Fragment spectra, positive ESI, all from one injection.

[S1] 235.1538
85.065,100% <C5H9O+> | 235.154,39% <precursor> | 133.086,32% <C6H13O3+> | 117.091,30% <C6H13O2+> | 103.075,29% <C5H11O2+> | 175.112,16% | 125.096,16% | 109.065,16% <C7H9O+> | 217.122,15% | 187.133,15% <C10H19O3+ (CH4O2 lost)> | 115.075,13% <C6H11O2+> | 173.117,11% <C9H17O3+ (C2H6O2 lost)> | 177.091,11% | 189.127,10%
Assignment: Composition C11H23O5+; not identified further. Estimated probability 0.94. tR 160 s.

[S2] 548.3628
89.060,100% <C4H9O2+> | 103.039,65% <C4H7O3+> | 133.086,55% <C6H13O3+> | 87.044,27% <C4H7O2+> | 503.305,14% <C22H47O12+ (C2H7N lost)> | 177.112,12% <C8H17O4+> | 147.065,9% <C6H11O4+> | 131.070,7% <C6H11O3+> | 548.360,7% <precursor> | 99.044,7% <C5H7O2+> | 83.895,5% | 187.095,5% | 163.095,5% | 122.010,4%
Assignment: C24H54NO12+; most likely C24H50O12 as [M+NH4]+. No structure assigned. Class: Organooxygen compounds. Estimated probability 0.94. tR 167 s.

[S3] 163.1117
163.112,100% <precursor> | 145.101,57% <C11H13+ (H2O lost)> | 93.070,41% <C7H9+ (C4H6O lost)> | 107.085,35% <C8H11+ (C3H4O lost)> | 135.117,32% <C10H15+ (CO lost)> | 79.054,26% <C6H7+ (C5H8O lost)> | 117.070,26% <C9H9+ (C2H6O lost)> | 105.070,18% <C8H9+ (C3H6O lost)> | 119.085,16% <C9H11+ (C2H4O lost)> | 107.049,14% <C7H7O+ (C4H8 lost)> | 121.065,14% <C8H9O+ (C3H6 lost)> | 95.085,13% <C7H11+ (C4H4O lost)> | 91.054,13% <C7H7+ (C4H8O lost)> | 81.070,12% <C6H9+ (C5H6O lost)>
Assignment: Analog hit: Dihydrojasmonic Acid | CCCCCC1C(=O)CCC1CC(=O)O | [M+H-2H2O]+ | delta -14.0157 | -CH2. (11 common, 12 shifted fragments) Ion formula C11H15O+. Treat the relationship as a lead only. tR 222 s.

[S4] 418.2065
149.060,100% <C9H9O2+> | 99.044,23% <C5H7O2+> | 105.033,20% <C7H5O+> | 207.065,17% <C11H11O4+> | 167.070,4% <C9H11O3+>
Assignment: C19H32NO9+; most likely C19H28O9 as [M+NH4]+. No structure assigned. Estimated probability 0.94. tR 231 s.
Possible structures for C19H28O9 [M+NH4]+ (probability): O=C(O)COCCOCCOCCOCCOCCOC(=O)c1ccccc1, p=0.40; none of these, p=0.60

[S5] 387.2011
83.086,100% <C6H11+> | 143.070,49% <C7H11O3+> | 387.201,48% <precursor> | 175.096,42% <C8H15O4+> | 111.080,41% <C7H11O+> | 125.096,38% | 97.101,35% <C7H13+> | 213.112,20% <C11H17O4+> | 157.086,19% <C8H13O3+> | 189.112,18% <C9H17O4+> | 79.054,15% <C6H7+> | 97.065,14% <C6H9O+> | 227.128,14% <C12H19O4+> | 125.060,13% <C7H9O2+>
Assignment: Ion formula probably C19H31O8+. Estimated probability 0.88. tR 233 s.

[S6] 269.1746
81.070,100% <C6H9+> | 93.070,90% <C7H9+> | 269.174,79% <precursor> | 149.132,57% <C11H17+> | 107.085,55% <C8H11+> | 95.085,39% <C7H11+> | 79.054,39% <C6H7+> | 159.117,33% <C12H15+> | 121.101,33% <C9H13+> | 133.101,27% <C10H13+> | 91.054,24% <C7H7+> | 97.065,22% <C6H9O+> | 83.086,22% <C6H11+> | 131.085,21% <C10H11+>
Assignment: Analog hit: Dodecanedioic acid | O=C(O)CCCCCCCCCCC(=O)O | [M+H-H2O]+ | delta +56.0262 | +C3H4O. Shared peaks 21, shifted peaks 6. Ion formula C15H25O4+. The scaffold is a hypothesis. tR 238 s.

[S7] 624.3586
149.060,100% <C9H9O2+> | 105.033,14% <C7H5O+> | 89.060,13% <C4H9O2+> | 133.086,7% <C6H13O3+>
Assignment: C29H54NO13+; most likely C29H50O13 as [M+NH4]+. No structure assigned. Estimated probability 0.99. tR 242 s.
Possible structures for C29H50O13 [M+NH4]+ (probability): O=C(OCCOCCOCCOCCOCCOCCOCCOCCOCCOCCOCCO)c1ccccc1 (in silico), p=0.21; none of these, p=0.79

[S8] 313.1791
313.179,100% <precursor> | 159.080,76% <C11H11O+> | 185.096,37% <C13H13O+> | 267.174,11% <C19H23O+ (CH2O2 lost)> | 157.101,7% <C12H13+> | 211.112,6% <C15H15O+> | 252.151,6% | 145.065,5% <C10H9O+> | 197.096,4% <C14H13O+> | 95.085,3% <C7H11+>
Assignment: Composition C20H25O3+; not identified further. Class: Prenol lipids. Estimated probability 1.00. tR 261 s.

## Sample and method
Species named by the depositors: Homo sapiens
Instrument: Q Exactive
Preparation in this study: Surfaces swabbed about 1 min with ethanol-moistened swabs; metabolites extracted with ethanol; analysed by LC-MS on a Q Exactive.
Setting: house
Material: surface swab
Extract: ethanol
Study: Homechem LCMS data
Tags: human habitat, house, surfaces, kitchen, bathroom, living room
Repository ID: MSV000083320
